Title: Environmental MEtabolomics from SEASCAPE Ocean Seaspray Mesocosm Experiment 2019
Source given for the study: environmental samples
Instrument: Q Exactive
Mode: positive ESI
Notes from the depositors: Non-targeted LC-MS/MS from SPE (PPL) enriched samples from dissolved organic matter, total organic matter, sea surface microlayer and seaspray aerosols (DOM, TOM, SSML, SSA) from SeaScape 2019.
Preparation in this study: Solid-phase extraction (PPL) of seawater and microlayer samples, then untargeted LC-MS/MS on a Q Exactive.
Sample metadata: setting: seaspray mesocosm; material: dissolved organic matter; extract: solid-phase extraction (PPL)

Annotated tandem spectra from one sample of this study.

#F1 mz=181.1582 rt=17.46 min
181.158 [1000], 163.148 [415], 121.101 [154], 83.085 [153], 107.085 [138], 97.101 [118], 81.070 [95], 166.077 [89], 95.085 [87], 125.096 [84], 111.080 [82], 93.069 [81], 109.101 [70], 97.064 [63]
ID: Ion formula C12H21O+; adduct and structure open.
Fragment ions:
  81.070: C6H9+
  83.085: C6H11+
  93.069: C7H9+
  95.085: C7H11+
  97.064: C6H9O+
  97.101: C7H13+
  107.085: C8H11+
  109.101: C8H13+
  111.080: C7H11O+
  121.101: C9H13+
  125.096: C8H13O+
  163.148: C12H19+
  181.158: precursor

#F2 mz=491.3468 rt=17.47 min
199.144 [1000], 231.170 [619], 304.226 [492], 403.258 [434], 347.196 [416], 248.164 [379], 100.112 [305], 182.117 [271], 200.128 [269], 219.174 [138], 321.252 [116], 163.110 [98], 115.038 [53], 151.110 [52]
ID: Likely formula C28H46N2O5 ([M+H]+, ion C28H47N2O5+).
Fragment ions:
  100.112: C6H14N+
  115.038: C5H7O3+
  182.117: C10H16NO2+
  199.144: C10H19N2O2+
  200.128: C10H18NO3+
  219.174: C15H23O+
  231.170: C11H23N2O3+
  248.164: C15H22NO2+
  304.226: C19H30NO2+
  347.196: C19H27N2O4+
  403.258: C23H35N2O4+
Structure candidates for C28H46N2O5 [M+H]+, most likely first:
  COC(=O)CCC(=O)NCCCCCCNC(=O)CCc1cc(C(C)(C)C)c(O)c(C(C)(C)C)c1 (in silico) (0.13)
  not listed (0.87)

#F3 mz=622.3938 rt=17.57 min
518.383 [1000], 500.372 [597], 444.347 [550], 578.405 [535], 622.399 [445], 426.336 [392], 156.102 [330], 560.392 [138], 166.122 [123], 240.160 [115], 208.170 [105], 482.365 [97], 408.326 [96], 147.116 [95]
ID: Ion formula C34H56NO9+; adduct and structure open.
Fragment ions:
  147.116: C11H15+
  156.102: C8H14NO2+
  166.122: C10H16NO+
  208.170: C13H22NO+
  240.160: C13H22NO3+
  408.326: C28H42NO+
  426.336: C28H44NO2+
  444.347: C28H46NO3+
  500.372: C31H50NO4+
  518.383: C31H52NO5+
  560.392: C33H54NO6+
  578.405: C33H56NO7+
  622.399: precursor

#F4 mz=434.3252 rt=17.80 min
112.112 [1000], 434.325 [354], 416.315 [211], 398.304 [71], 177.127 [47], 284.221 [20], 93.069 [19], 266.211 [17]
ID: Ion formula C26H44NO4+; adduct and structure open. Class: Steroids and steroid derivatives.
Fragment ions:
  112.112: C7H14N+
  177.127: C12H17O+
  398.304: C26H40NO2+
  416.315: C26H42NO3+
  434.325: precursor

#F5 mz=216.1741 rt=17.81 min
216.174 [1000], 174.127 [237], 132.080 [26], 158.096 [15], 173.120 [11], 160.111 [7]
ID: Ion formula C15H22N+; adduct and structure open.
Fragment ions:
  132.080: C9H10N+
  158.096: C11H12N+
  174.127: C12H16N+
  216.174: precursor

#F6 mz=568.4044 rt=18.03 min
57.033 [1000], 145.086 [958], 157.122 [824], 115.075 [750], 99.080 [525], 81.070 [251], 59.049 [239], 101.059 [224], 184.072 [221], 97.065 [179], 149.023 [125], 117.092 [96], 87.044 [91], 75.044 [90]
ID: Likely formula C28H54O10 ([M+NH4]+, ion C28H58NO10+).
Fragment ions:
  57.033: C3H5O+
  59.049: C3H7O+
  75.044: C3H7O2+
  81.070: C6H9+
  87.044: C4H7O2+
  97.065: C6H9O+
  99.080: C6H11O+
  101.059: C5H9O2+
  115.075: C6H11O2+
  117.092: C6H13O2+
  145.086: C7H13O3+
  149.023: C8H5O3+
  157.122: C9H17O2+
  184.072: C9H12O4+•

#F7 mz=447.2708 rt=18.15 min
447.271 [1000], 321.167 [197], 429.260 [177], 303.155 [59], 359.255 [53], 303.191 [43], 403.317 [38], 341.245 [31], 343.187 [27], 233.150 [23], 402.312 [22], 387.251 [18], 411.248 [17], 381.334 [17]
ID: Likely formula C24H40O6 ([M+Na]+, ion C24H40NaO6+).
Fragment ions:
  233.150: C13H22NaO2+
  303.155: C16H24NaO4+
  321.167: C16H26NaO5+
  343.187: C19H28NaO4+
  359.255: C21H36NaO3+
  387.251: C24H35O4+
  429.260: C24H38NaO5+
  447.271: precursor

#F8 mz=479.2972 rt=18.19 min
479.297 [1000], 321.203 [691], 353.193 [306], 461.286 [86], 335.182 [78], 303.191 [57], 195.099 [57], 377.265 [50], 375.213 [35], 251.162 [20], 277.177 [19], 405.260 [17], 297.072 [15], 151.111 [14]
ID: Likely formula C25H44O7 ([M+Na]+, ion C25H44NaO7+).
Fragment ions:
  195.099: C9H16NaO3+
  303.191: C17H28NaO3+
  321.203: C17H30NaO4+
  335.182: C17H28NaO5+
  353.193: C17H30NaO6+
  375.213: C20H32NaO5+
  377.265: C21H38NaO4+
  461.286: C25H42NaO6+
  479.297: precursor

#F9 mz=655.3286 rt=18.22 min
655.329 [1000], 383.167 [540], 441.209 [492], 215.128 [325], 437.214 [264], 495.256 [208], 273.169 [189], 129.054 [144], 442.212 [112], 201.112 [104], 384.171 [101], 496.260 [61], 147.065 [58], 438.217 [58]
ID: Likely formula C31H52O13 ([M+Na]+, ion C31H52NaO13+).
Fragment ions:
  129.054: C6H9O3+
  147.065: C6H11O4+
  201.112: C10H17O4+
  215.128: C11H19O4+
  273.169: C14H25O5+
  383.167: C17H28NaO8+
  441.209: C20H34NaO9+
  495.256: C24H40NaO9+
  655.329: precursor

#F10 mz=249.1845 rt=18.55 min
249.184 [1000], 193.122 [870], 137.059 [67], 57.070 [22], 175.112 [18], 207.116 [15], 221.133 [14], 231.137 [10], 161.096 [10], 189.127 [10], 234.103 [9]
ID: Ion formula C16H25O2+; adduct and structure open.
Fragment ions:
  137.059: C8H9O2+
  193.122: C12H17O2+
  249.184: precursor

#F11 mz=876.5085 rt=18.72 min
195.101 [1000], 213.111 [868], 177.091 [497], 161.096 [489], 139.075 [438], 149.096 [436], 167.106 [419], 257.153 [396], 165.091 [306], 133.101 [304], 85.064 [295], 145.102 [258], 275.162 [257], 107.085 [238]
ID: Ion formula C47H74NO14+; adduct and structure open.
Fragment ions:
  85.064: C5H9O+
  107.085: C8H11+
  133.101: C10H13+
  139.075: C8H11O2+
  145.102: C11H13+
  149.096: C10H13O+
  161.096: C11H13O+
  165.091: C10H13O2+
  167.106: C10H15O2+
  177.091: C11H13O2+
  195.101: C11H15O3+
  213.111: C11H17O4+
  257.153: C17H21O2+

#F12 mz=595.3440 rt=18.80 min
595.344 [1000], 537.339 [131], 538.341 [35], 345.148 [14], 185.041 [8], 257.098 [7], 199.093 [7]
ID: Likely formula C30H52O10 ([M+Na]+, ion C30H52NaO10+).
Fragment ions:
  185.041: C6H10NaO5+
  199.093: C8H16NaO4+
  257.098: C10H18NaO6+
  537.339: C28H50NaO8+
  595.344: precursor
Structure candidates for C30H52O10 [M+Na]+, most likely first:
  CCCCCCCCc1ccc(OCCOCCOCCOCCOCCOCCOCCOCC(=O)O)cc1 (0.34)
  CC(C)(C)CC(C)(C)c1ccc(OCCOCCOCCOCCOCCOCCOCCOCC(=O)O)cc1 (in silico) (0.10)
  not listed (0.56)

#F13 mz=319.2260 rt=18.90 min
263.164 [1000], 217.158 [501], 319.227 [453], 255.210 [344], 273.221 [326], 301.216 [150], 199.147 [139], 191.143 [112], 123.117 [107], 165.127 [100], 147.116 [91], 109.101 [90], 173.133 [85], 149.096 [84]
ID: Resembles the [M+H]+ spectrum of 7-oxo-13-epi-pimara-8,15-dien-18-oic acid (C=CC1(C)CCC2=C(C1)C(=O)CC1C(C)(C(=O)O)CCCC21C, m/z 317.2111); the precursor differs by +H2. 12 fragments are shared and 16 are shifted. Likely C20H30O3, observed as [M+H]+. The formula is firmer than the structure.
Fragment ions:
  109.101: C8H13+
  123.117: C9H15+
  147.116: C11H15+
  149.096: C10H13O+
  165.127: C11H17O+
  173.133: C13H17+
  191.143: C13H19O+
  199.147: C15H19+
  217.158: C15H21O+
  255.210: C19H27+
  263.164: C16H23O3+
  273.221: C19H29O+
  319.227: precursor

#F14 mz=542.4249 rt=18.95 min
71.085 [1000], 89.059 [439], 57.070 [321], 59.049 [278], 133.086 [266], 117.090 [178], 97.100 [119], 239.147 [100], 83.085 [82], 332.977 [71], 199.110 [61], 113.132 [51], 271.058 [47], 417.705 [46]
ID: Likely formula C27H56O9 ([M+NH4]+, ion C27H60NO9+). Class: Organooxygen compounds.
Fragment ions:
  57.070: C4H9+
  59.049: C3H7O+
  71.085: C5H11+
  83.085: C6H11+
  89.059: C4H9O2+
  97.100: C7H13+
  113.132: C8H17+
  117.090: C6H13O2+
  133.086: C6H13O3+
  239.147: C10H23O6+
Structure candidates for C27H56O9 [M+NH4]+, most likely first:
  CCCCCCCCOCC(C)OCC(C)OCC(C)OCCOCCOCCOCCOCCO (in silico) (0.11)
  CCCCC(CC)COCC(C)OCC(C)OCC(C)OCCOCCOCCOCCOCCO (in silico) (0.03)
  not listed (0.86)

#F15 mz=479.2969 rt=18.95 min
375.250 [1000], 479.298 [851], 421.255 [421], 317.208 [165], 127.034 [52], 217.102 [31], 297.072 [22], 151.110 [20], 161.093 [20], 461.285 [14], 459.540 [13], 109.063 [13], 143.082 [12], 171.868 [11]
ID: Likely formula C25H44O7 ([M+Na]+, ion C25H44NaO7+).
Fragment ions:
  317.208: C18H30NaO3+
  375.250: C21H36NaO4+
  421.255: C22H38NaO6+
  479.298: precursor

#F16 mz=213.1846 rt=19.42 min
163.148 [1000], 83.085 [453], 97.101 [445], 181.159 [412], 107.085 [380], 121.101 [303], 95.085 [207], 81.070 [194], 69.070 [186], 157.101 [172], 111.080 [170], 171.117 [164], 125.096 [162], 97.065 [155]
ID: Ion formula C13H25O2+; adduct and structure open.
Fragment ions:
  69.070: C5H9+
  81.070: C6H9+
  83.085: C6H11+
  95.085: C7H11+
  97.065: C6H9O+
  97.101: C7H13+
  107.085: C8H11+
  111.080: C7H11O+
  125.096: C8H13O+
  163.148: C12H19+
  181.159: C12H21O+
Structure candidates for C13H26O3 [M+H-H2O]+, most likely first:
  methyl 5-hydroxydodecanoate, CCCCCCCC(O)CCCC(=O)OC (0.07)
  methyl 10-hydroxydodecanoate, CCC(O)CCCCCCCCC(=O)OC (0.05)
  methyl 4-hydroxydodecanoate, CCCCCCCCC(O)CCC(=O)OC (0.03)
  not listed (0.85)

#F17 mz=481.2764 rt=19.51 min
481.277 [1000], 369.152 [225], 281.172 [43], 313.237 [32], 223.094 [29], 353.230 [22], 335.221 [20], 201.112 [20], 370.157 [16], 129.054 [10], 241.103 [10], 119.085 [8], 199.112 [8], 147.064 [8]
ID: Likely formula C24H42O8 ([M+Na]+, ion C24H42NaO8+).
Fragment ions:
  129.054: C6H9O3+
  201.112: C10H17O4+
  223.094: C10H16NaO4+
  241.103: C10H18NaO5+
  281.172: C14H26NaO4+
  313.237: C18H33O4+
  335.221: C20H31O4+
  353.230: C18H34NaO5+
  369.152: C16H26NaO8+
  481.277: precursor

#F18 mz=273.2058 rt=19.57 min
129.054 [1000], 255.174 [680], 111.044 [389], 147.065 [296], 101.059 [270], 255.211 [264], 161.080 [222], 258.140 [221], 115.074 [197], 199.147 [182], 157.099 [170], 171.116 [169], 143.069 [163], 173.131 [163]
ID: Likely formula C15H28O4 ([M+H]+, ion C15H29O4+).
Fragment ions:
  101.059: C5H9O2+
  111.044: C6H7O2+
  115.074: C6H11O2+
  129.054: C6H9O3+
  143.069: C7H11O3+
  147.065: C6H11O4+
  161.080: C7H13O4+
  171.116: C13H15+
  173.131: C13H17+

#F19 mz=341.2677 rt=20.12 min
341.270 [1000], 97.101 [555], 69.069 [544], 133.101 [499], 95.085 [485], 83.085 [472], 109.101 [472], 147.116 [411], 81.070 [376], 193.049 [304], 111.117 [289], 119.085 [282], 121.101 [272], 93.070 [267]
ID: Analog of MG 18:1; mass difference -16.0313, -CH4. 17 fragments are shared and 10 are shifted. So [M+H]+ of C20H36O4. The formula is firmer than the structure.
Fragment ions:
  69.069: C5H9+
  81.070: C6H9+
  83.085: C6H11+
  93.070: C7H9+
  95.085: C7H11+
  97.101: C7H13+
  109.101: C8H13+
  111.117: C8H15+
  119.085: C9H11+
  121.101: C9H13+
  133.101: C10H13+
  147.116: C11H15+
  341.270: precursor

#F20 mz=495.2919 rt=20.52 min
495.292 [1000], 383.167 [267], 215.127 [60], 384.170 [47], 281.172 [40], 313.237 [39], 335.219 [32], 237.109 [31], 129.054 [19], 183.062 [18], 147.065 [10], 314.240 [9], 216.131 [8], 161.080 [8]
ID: Likely formula C25H44O8 ([M+Na]+, ion C25H44NaO8+).
Fragment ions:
  129.054: C6H9O3+
  183.062: C7H12NaO4+
  215.127: C11H19O4+
  237.109: C11H18NaO4+
  281.172: C14H26NaO4+
  313.237: C18H33O4+
  335.219: C18H32NaO4+
  383.167: C17H28NaO8+
  495.292: precursor

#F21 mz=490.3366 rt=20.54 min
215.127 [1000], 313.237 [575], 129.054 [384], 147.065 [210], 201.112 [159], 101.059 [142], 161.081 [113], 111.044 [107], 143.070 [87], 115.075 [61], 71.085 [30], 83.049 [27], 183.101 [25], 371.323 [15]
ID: Ion formula C25H48NO8+; adduct and structure open.
Fragment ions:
  101.059: C5H9O2+
  111.044: C6H7O2+
  115.075: C6H11O2+
  129.054: C6H9O3+
  143.070: C7H11O3+
  147.065: C6H11O4+
  161.081: C7H13O4+
  201.112: C10H17O4+
  215.127: C11H19O4+
  313.237: C18H33O4+

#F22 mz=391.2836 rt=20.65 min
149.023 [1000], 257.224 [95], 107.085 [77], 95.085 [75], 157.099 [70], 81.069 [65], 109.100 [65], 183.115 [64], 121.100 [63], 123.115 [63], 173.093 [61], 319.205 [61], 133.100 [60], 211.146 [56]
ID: Likely formula C24H38O4 ([M+H]+, ion C24H39O4+). Class: Benzene and substituted derivatives.
Fragment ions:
  81.069: C6H9+
  95.085: C7H11+
  107.085: C8H11+
  109.100: C8H13+
  133.100: C10H13+
  149.023: C8H5O3+
  183.115: C14H15+
Structure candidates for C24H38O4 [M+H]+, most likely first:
  Dioctyl Phthalate, CCCCCCCCOC(=O)c1ccccc1C(=O)OCCCCCCCC (0.06)
  Di-n-2-propylpentylphthalate, CCCC(CCC)COC(=O)c1ccccc1C(=O)OCC(CCC)CCC (0.04)
  not listed (0.90)

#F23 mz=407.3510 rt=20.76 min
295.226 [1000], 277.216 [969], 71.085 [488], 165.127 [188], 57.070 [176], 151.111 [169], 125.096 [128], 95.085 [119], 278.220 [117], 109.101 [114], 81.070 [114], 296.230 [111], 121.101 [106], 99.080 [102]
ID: Ion formula probably C26H47O3+.
Fragment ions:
  57.070: C4H9+
  71.085: C5H11+
  81.070: C6H9+
  95.085: C7H11+
  99.080: C6H11O+
  109.101: C8H13+
  121.101: C9H13+
  125.096: C8H13O+
  151.111: C10H15O+
  165.127: C11H17O+
  277.216: C18H29O2+
  295.226: C18H31O3+

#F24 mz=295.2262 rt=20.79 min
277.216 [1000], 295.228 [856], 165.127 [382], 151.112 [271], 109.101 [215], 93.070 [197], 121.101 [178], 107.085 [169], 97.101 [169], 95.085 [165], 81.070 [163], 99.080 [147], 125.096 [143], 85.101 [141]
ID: [M+H]+ of C18H30O3. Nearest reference: FA 18:3;O; the fit is partial. Co-elutes with F23, which gives this ion as a fragment: possibly formed in the source.
Fragment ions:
  81.070: C6H9+
  85.101: C6H13+
  93.070: C7H9+
  95.085: C7H11+
  97.101: C7H13+
  99.080: C6H11O+
  107.085: C8H11+
  109.101: C8H13+
  121.101: C9H13+
  125.096: C8H13O+
  151.112: C10H15O+
  165.127: C11H17O+
  277.216: C18H29O2+
  295.228: precursor

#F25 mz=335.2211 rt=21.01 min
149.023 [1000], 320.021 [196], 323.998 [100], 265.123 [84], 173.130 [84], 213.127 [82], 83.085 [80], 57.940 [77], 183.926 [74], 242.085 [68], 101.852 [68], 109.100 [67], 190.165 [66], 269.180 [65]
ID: Ion formula C20H31O4+; adduct and structure open. Class: Benzene and substituted derivatives.
Fragment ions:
  83.085: C6H11+
  109.100: C8H13+
  149.023: C8H5O3+

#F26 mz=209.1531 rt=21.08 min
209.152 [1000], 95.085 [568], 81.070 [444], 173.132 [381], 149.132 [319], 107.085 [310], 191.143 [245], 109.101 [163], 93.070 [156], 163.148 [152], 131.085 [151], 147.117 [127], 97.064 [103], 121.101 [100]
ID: Ion formula C13H21O2+; adduct and structure open.
Fragment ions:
  81.070: C6H9+
  93.070: C7H9+
  95.085: C7H11+
  97.064: C6H9O+
  107.085: C8H11+
  109.101: C8H13+
  121.101: C9H13+
  131.085: C10H11+
  147.117: C11H15+
  149.132: C11H17+
  163.148: C12H19+
  173.132: C13H17+
  191.143: C13H19O+
  209.152: precursor

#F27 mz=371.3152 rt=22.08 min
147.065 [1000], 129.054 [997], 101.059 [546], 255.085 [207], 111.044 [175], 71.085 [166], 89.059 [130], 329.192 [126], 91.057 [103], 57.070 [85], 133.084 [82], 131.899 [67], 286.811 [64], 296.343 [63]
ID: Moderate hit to Di(2-ethylhexyl) adipate, CCCCC(CC)COC(=O)CCCCC(=O)OCC(CC)CCCC; C22H42O4 as [M+H]+. The formula is firmer than the structure.
Fragment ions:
  57.070: C4H9+
  71.085: C5H11+
  101.059: C5H9O2+
  111.044: C6H7O2+
  129.054: C6H9O3+
  147.065: C6H11O4+

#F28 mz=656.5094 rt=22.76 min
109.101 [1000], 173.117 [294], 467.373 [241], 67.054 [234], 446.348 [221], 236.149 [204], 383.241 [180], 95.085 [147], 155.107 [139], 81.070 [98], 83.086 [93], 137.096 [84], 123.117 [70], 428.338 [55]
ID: Ion formula C37H70NO8+; adduct and structure open. Class: Glycerolipids.
Fragment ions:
  67.054: C5H7+
  81.070: C6H9+
  83.086: C6H11+
  95.085: C7H11+
  109.101: C8H13+
  123.117: C9H15+
  137.096: C9H13O+
  155.107: C9H15O2+
  173.117: C9H17O3+
  236.149: C10H22NO5+
  383.241: C21H35O6+

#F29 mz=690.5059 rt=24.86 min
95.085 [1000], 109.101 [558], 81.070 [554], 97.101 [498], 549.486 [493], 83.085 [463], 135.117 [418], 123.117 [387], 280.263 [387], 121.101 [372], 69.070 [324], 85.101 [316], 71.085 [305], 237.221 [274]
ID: Fragments are those of a phosphatidylethanolamine. Mass fits PE 32:1, C37H72NO8P, as [M+H]+. Only the total of carbons and double bonds is known.
Fragment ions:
  69.070: C5H9+
  71.085: C5H11+
  81.070: C6H9+
  83.085: C6H11+
  85.101: C6H13+
  95.085: C7H11+
  97.101: C7H13+
  109.101: C8H13+
  121.101: C9H13+
  123.117: C9H15+
  135.117: C10H15+
  237.221: C16H29O+
  280.263: C18H34NO+
  549.486: C35H65O4+
